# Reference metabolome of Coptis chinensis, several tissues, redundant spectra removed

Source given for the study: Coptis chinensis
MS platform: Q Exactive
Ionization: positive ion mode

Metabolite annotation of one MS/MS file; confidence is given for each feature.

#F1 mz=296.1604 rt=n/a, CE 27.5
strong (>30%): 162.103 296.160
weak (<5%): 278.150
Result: C14H22N3O4+; most likely C14H21N3O4 as [M+H]+. No structure assigned. (p = 0.80).
Ranked candidates for C14H21N3O4 [M+H]+: Cc1cc2nc(N)n(CC(O)C(O)C(O)CO)c2cc1C (in silico) (0.19); none of these (0.81)
Fragment ions: 162.103 C9H12N3+; 278.150 C14H20N3O3+; 296.160 C14H22N3O4+ precursor

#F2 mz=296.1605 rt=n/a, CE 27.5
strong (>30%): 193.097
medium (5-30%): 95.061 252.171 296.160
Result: Best ion formula, uncertain: C14H22N3O4+. (p = 0.75).
Fragment ions: 95.061 C5H7N2+; 193.097 C10H13N2O2+; 252.171 C13H22N3O2+; 296.160 C14H22N3O4+ precursor

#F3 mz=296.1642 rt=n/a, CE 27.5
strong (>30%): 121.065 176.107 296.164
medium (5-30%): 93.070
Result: Ion formula C19H22NO2+; adduct and structure open. (p = 1.00).
Ranked candidates for C19H21NO2 [M+H]+: O=C1c2ccccc2CCC1CNCCc1ccc(O)cc1 (0.13); none of these (0.87)
Fragment ions: 93.070 C7H9+; 121.065 C8H9O+; 176.107 C11H14NO+; 296.164 C19H22NO2+ precursor

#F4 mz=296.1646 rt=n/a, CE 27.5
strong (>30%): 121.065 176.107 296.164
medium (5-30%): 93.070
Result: Ion formula C19H22NO2+; adduct and structure open. (p = 1.00).
Ranked candidates for C19H21NO2 [M+H]+: O=C1c2ccccc2CCC1CNCCc1ccc(O)cc1 (0.13); none of these (0.87)
Fragment ions: 93.070 C7H9+; 121.065 C8H9O+; 176.107 C11H14NO+; 296.164 C19H22NO2+ precursor

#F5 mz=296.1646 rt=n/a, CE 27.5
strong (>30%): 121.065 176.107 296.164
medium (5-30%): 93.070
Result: Ion formula C19H22NO2+; adduct and structure open. (p = 1.00).
Ranked candidates for C19H21NO2 [M+H]+: O=C1c2ccccc2CCC1CNCCc1ccc(O)cc1 (0.13); none of these (0.87)
Fragment ions: 93.070 C7H9+; 121.065 C8H9O+; 176.107 C11H14NO+; 296.164 C19H22NO2+ precursor

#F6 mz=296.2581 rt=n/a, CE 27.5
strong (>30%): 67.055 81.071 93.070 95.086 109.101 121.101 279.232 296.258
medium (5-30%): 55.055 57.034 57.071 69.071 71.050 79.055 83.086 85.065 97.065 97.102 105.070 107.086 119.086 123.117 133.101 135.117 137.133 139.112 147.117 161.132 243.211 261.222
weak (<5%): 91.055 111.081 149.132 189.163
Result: Ion formula C18H34NO2+; adduct and structure open. (p = 0.99).
Fragment ions: 55.055 C4H7+; 57.034 C3H5O+; 57.071 C4H9+; 67.055 C5H7+; 69.071 C5H9+; 71.050 C4H7O+; 79.055 C6H7+; 81.071 C6H9+; 83.086 C6H11+; 85.065 C5H9O+; 91.055 C7H7+; 93.070 C7H9+; 95.086 C7H11+; 97.065 C6H9O+; 97.102 C7H13+; 105.070 C8H9+; 107.086 C8H11+; 109.101 C8H13+; 111.081 C7H11O+; 119.086 C9H11+; 121.101 C9H13+; 123.117 C9H15+; 133.101 C10H13+; 135.117 C10H15+; 137.133 C10H17+; 139.112 C9H15O+; 147.117 C11H15+; 149.132 C11H17+; 161.132 C12H17+; 243.211 C18H27+; 261.222 C18H29O+; 279.232 C18H31O2+; 296.258 C18H34NO2+ precursor

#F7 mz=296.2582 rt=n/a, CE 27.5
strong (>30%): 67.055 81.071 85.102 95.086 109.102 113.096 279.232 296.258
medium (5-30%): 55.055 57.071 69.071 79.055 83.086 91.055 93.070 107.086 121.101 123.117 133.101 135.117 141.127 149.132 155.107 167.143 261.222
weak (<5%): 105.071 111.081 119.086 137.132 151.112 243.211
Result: Ion formula C18H34NO2+; adduct and structure open. (p = 1.00).
Fragment ions: 55.055 C4H7+; 57.071 C4H9+; 67.055 C5H7+; 69.071 C5H9+; 79.055 C6H7+; 81.071 C6H9+; 83.086 C6H11+; 85.102 C6H13+; 91.055 C7H7+; 93.070 C7H9+; 95.086 C7H11+; 105.071 C8H9+; 107.086 C8H11+; 109.102 C8H13+; 111.081 C7H11O+; 113.096 C7H13O+; 119.086 C9H11+; 121.101 C9H13+; 123.117 C9H15+; 133.101 C10H13+; 135.117 C10H15+; 137.132 C10H17+; 141.127 C9H17O+; 149.132 C11H17+; 151.112 C10H15O+; 155.107 C9H15O2+; 167.143 C11H19O+; 243.211 C18H27+; 261.222 C18H29O+; 279.232 C18H31O2+; 296.258 C18H34NO2+ precursor

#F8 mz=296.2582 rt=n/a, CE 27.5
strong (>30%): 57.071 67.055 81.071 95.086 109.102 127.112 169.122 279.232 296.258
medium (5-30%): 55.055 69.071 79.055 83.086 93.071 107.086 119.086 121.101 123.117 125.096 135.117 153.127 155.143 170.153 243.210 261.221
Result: Ion formula C18H34NO2+; adduct and structure open. (p = 1.00).
Fragment ions: 55.055 C4H7+; 57.071 C4H9+; 67.055 C5H7+; 69.071 C5H9+; 79.055 C6H7+; 81.071 C6H9+; 83.086 C6H11+; 93.071 C7H9+; 95.086 C7H11+; 107.086 C8H11+; 109.102 C8H13+; 119.086 C9H11+; 121.101 C9H13+; 123.117 C9H15+; 125.096 C8H13O+; 127.112 C8H15O+; 135.117 C10H15+; 153.127 C10H17O+; 155.143 C10H19O+; 169.122 C10H17O2+; 170.153 C10H20NO+; 243.210 C18H27+; 261.221 C18H29O+; 279.232 C18H31O2+; 296.258 C18H34NO2+ precursor

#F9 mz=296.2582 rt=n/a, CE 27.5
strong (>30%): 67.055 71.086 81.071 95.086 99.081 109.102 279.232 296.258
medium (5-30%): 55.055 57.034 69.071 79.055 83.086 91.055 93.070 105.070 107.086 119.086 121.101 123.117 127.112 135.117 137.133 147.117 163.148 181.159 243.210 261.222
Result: Ion formula C18H34NO2+; adduct and structure open. (p = 0.99).
Fragment ions: 55.055 C4H7+; 57.034 C3H5O+; 67.055 C5H7+; 69.071 C5H9+; 71.086 C5H11+; 79.055 C6H7+; 81.071 C6H9+; 83.086 C6H11+; 91.055 C7H7+; 93.070 C7H9+; 95.086 C7H11+; 99.081 C6H11O+; 105.070 C8H9+; 107.086 C8H11+; 109.102 C8H13+; 119.086 C9H11+; 121.101 C9H13+; 123.117 C9H15+; 127.112 C8H15O+; 135.117 C10H15+; 137.133 C10H17+; 147.117 C11H15+; 163.148 C12H19+; 181.159 C12H21O+; 243.210 C18H27+; 261.222 C18H29O+; 279.232 C18H31O2+; 296.258 C18H34NO2+ precursor

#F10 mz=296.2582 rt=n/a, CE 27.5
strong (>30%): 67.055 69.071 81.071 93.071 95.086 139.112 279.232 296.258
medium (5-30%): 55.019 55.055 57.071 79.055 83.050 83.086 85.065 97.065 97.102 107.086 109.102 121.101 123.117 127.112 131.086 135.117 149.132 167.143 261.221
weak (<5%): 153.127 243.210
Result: Ion formula C18H34NO2+; adduct and structure open. (p = 0.98).
Fragment ions: 55.055 C4H7+; 57.071 C4H9+; 67.055 C5H7+; 69.071 C5H9+; 79.055 C6H7+; 81.071 C6H9+; 83.050 C5H7O+; 83.086 C6H11+; 85.065 C5H9O+; 93.071 C7H9+; 95.086 C7H11+; 97.065 C6H9O+; 97.102 C7H13+; 107.086 C8H11+; 109.102 C8H13+; 121.101 C9H13+; 123.117 C9H15+; 127.112 C8H15O+; 131.086 C10H11+; 135.117 C10H15+; 139.112 C9H15O+; 149.132 C11H17+; 153.127 C10H17O+; 167.143 C11H19O+; 243.210 C18H27+; 261.221 C18H29O+; 279.232 C18H31O2+; 296.258 C18H34NO2+ precursor

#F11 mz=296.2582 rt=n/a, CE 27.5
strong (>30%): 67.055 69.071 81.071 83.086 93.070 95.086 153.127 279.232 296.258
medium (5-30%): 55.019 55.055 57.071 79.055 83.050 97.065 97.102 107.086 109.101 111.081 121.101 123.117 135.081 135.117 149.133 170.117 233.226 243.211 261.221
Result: Ion formula C18H34NO2+; adduct and structure open. (p = 1.00).
Fragment ions: 55.019 C3H3O+; 55.055 C4H7+; 57.071 C4H9+; 67.055 C5H7+; 69.071 C5H9+; 79.055 C6H7+; 81.071 C6H9+; 83.050 C5H7O+; 83.086 C6H11+; 93.070 C7H9+; 95.086 C7H11+; 97.065 C6H9O+; 97.102 C7H13+; 107.086 C8H11+; 109.101 C8H13+; 111.081 C7H11O+; 121.101 C9H13+; 123.117 C9H15+; 135.081 C9H11O+; 135.117 C10H15+; 149.133 C11H17+; 153.127 C10H17O+; 170.117 C9H16NO2+; 233.226 C17H29+; 243.211 C18H27+; 261.221 C18H29O+; 279.232 C18H31O2+; 296.258 C18H34NO2+ precursor

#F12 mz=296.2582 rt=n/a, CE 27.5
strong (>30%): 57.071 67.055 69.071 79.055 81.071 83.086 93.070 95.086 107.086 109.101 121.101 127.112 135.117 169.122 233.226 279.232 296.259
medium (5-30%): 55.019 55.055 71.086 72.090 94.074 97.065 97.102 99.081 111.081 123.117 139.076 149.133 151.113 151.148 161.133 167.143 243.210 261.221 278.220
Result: Ion formula C18H34NO2+; adduct and structure open. (p = 1.00).
Fragment ions: 55.019 C3H3O+; 55.055 C4H7+; 57.071 C4H9+; 67.055 C5H7+; 69.071 C5H9+; 71.086 C5H11+; 79.055 C6H7+; 81.071 C6H9+; 83.086 C6H11+; 93.070 C7H9+; 95.086 C7H11+; 97.065 C6H9O+; 97.102 C7H13+; 99.081 C6H11O+; 107.086 C8H11+; 109.101 C8H13+; 111.081 C7H11O+; 121.101 C9H13+; 123.117 C9H15+; 127.112 C8H15O+; 135.117 C10H15+; 139.076 C8H11O2+; 149.133 C11H17+; 151.113 C10H15O+; 151.148 C11H19+; 161.133 C12H17+; 167.143 C11H19O+; 169.122 C10H17O2+; 233.226 C17H29+; 243.210 C18H27+; 261.221 C18H29O+; 279.232 C18H31O2+; 296.259 C18H34NO2+ precursor
